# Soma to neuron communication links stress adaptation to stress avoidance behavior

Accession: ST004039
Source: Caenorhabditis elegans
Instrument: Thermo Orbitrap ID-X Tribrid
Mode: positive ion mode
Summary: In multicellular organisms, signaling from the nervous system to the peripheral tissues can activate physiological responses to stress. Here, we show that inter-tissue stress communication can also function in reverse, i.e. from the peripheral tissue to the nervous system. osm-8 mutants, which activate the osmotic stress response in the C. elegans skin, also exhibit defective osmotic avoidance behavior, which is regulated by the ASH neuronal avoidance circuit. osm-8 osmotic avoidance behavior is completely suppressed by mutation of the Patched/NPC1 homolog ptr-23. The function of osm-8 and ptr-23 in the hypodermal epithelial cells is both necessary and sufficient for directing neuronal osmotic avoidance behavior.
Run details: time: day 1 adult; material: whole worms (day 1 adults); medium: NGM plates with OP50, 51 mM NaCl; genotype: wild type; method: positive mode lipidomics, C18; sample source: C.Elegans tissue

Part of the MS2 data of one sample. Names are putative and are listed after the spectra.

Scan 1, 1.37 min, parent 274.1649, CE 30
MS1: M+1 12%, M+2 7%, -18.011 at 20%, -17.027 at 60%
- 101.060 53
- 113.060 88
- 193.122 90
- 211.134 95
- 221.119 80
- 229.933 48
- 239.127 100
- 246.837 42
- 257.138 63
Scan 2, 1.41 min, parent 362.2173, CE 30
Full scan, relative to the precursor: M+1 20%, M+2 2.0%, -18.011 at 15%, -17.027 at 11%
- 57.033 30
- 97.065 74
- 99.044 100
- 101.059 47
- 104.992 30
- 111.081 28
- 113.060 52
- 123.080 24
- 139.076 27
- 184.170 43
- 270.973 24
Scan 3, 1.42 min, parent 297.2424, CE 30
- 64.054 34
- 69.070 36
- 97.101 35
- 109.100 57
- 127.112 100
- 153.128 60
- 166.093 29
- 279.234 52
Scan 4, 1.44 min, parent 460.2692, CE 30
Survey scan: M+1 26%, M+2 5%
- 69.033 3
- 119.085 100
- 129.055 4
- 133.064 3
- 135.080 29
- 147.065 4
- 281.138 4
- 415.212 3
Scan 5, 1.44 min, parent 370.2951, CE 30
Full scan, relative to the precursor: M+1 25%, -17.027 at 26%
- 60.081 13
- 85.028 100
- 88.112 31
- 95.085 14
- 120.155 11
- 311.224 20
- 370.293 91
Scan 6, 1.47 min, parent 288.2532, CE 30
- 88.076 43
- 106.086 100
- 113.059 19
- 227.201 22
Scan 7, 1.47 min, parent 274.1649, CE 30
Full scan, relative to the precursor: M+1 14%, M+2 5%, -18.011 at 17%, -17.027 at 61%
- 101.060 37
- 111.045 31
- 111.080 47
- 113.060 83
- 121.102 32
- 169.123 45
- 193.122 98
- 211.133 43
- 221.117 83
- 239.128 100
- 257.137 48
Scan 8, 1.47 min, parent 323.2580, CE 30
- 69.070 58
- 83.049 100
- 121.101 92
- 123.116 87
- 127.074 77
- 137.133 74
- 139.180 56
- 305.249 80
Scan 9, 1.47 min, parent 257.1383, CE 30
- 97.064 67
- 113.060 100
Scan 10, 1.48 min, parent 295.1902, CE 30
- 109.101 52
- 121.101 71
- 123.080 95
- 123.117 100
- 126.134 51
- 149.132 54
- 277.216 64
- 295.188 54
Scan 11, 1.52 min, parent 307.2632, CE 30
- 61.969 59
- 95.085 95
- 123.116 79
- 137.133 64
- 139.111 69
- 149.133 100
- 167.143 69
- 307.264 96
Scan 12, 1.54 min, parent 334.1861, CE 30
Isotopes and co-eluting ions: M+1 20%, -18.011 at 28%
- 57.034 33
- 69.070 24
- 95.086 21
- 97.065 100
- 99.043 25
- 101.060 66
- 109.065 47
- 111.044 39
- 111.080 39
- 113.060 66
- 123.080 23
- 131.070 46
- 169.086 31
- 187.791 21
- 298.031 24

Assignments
1 (274.1649): C13H24NO5+; most likely C13H20O5 as [M+NH4]+. No structure assigned.
Fragment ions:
101.060 = C5H9O2+
113.060 = C6H9O2+
193.122 = C12H17O2+ loss of CH7NO3
239.127 = C13H19O4+ loss of H2O + NH3
257.138 = C13H21O5+ loss of NH3
2 (362.2173): Ion formula C17H32NO7+; adduct and structure open. Confidence 0.97.
Fragment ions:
57.033 = C3H5O+
97.065 = C6H9O+
99.044 = C5H7O2+
101.059 = C5H9O2+
111.081 = C7H11O+
113.060 = C6H9O2+
123.080 = C8H11O+
184.170 = C11H22NO+
3 (297.2424): Ion formula C18H33O3+; adduct and structure open.
Fragment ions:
69.070 = C5H9+
97.101 = C7H13+
109.100 = C8H13+
127.112 = C8H15O+
4 (460.2692): The ion is best explained as C26H38NO6+.
Fragment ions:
119.085 = C9H11+
129.055 = C6H9O3+
135.080 = C9H11O+
281.138 = C15H21O5+
5 (370.2951): Ion formula C21H40NO4+; adduct and structure open.
Fragment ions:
60.081 = C3H10N+
85.028 = C4H5O2+
88.112 = C5H14N+
95.085 = C7H11+
370.293 = precursor
6 (288.2532): [M+H]+ of C16H33NO3: Lauryl diethanolamide, CCCCCCCCCCCC(=O)N(CCO)CCO, or an isomer much like it. Class: Fatty Acyls. Confidence 0.99.
Fragment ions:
88.076 = C4H10NO+
106.086 = C4H12NO2+
113.059 = C6H9O2+
227.201 = C14H27O2+ loss of C2H7NO
Chance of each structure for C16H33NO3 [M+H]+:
Lauryl diethanolamide, CCCCCCCCCCCC(=O)N(CCO)CCO 0.16
something else 0.84
7 (274.1649): C13H24NO5+; most likely C13H20O5 as [M+NH4]+. No structure assigned.
Fragment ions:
101.060 = C5H9O2+
111.045 = C6H7O2+
111.080 = C7H11O+
113.060 = C6H9O2+
121.102 = C9H13+
169.123 = C10H17O2+
193.122 = C12H17O2+ loss of CH7NO3
211.133 = C12H19O3+ loss of CH5NO2
221.117 = C13H17O3+ loss of 2 H2O + NH3
239.128 = C13H19O4+ loss of H2O + NH3
Chance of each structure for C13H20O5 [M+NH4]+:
CC1CC(C)(C2OC(=O)C(C)C(O)C2C)OC1=O 0.20
CC(=O)C1(C)CC2(O)CC(C)(C(C)=O)OC2(C)O1 0.08
something else 0.72
8 (323.2580): Ion formula C20H35O3+; adduct and structure open. Confidence 0.96.
Fragment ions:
69.070 = C5H9+
83.049 = C5H7O+
121.101 = C9H13+
123.116 = C9H15+
127.074 = C7H11O2+
137.133 = C10H17+
Chance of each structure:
CC1C(O)CC2C(C)(C)CCCC2(C)C12CCC1(CCOC1)O2 as [M+H]+ 0.13
plakortide F free acid, CCC=CC(CC)CCCC1(CC)CC(CC)C(CC(=O)O)OO1 as [M+H-H2O]+ 0.04
something else 0.83
9 (257.1383): Ion formula C13H21O5+; adduct and structure open. Another ion of the same compound would help confirm this. Confidence 0.95.
Fragment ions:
97.064 = C6H9O+
113.060 = C6H9O2+
10 (295.1902): Ion formula C17H27O4+; adduct and structure open. Confidence 0.99.
Fragment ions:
109.101 = C8H13+
121.101 = C9H13+
123.080 = C8H11O+
123.117 = C9H15+
149.132 = C11H17+
295.188 = precursor
Chance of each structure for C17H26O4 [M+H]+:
Nordihydrocapsiate, COc1cc(COC(=O)CCCCCC(C)C)ccc1O 0.11
something else 0.89
11 (307.2632): Ion formula C20H35O2+; adduct and structure open. Confidence 0.99.
Fragment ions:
95.085 = C7H11+
123.116 = C9H15+
137.133 = C10H17+
139.111 = C9H15O+
149.133 = C11H17+
167.143 = C11H19O+
307.264 = precursor
Chance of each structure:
C=C1CCC2C(C)(C)CCCC2(C)C1CCC(C)COC=O as [M+H]+ 0.10
7-Labdene-13,14,15-triol, CC1=CCC2C(C)(C)CCCC2(C)C1CCC(C)(O)C(O)CO as [M+H-H2O]+ 0.09
5-dehydroxycyclooctatin, CC(C)C1CCC2(C)CC3C(CO)CCC3C(C)(O)CC=C12 as [M+H]+ 0.05
something else 0.76
12 (334.1861): Ion formula C15H28NO7+; adduct and structure open.
Fragment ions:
57.034 = C3H5O+
69.070 = C5H9+
95.086 = C7H11+
97.065 = C6H9O+
99.043 = C5H7O2+
101.060 = C5H9O2+
109.065 = C7H9O+
111.044 = C6H7O2+
111.080 = C7H11O+
113.060 = C6H9O2+
123.080 = C8H11O+
131.070 = C6H11O3+
169.086 = C9H13O3+
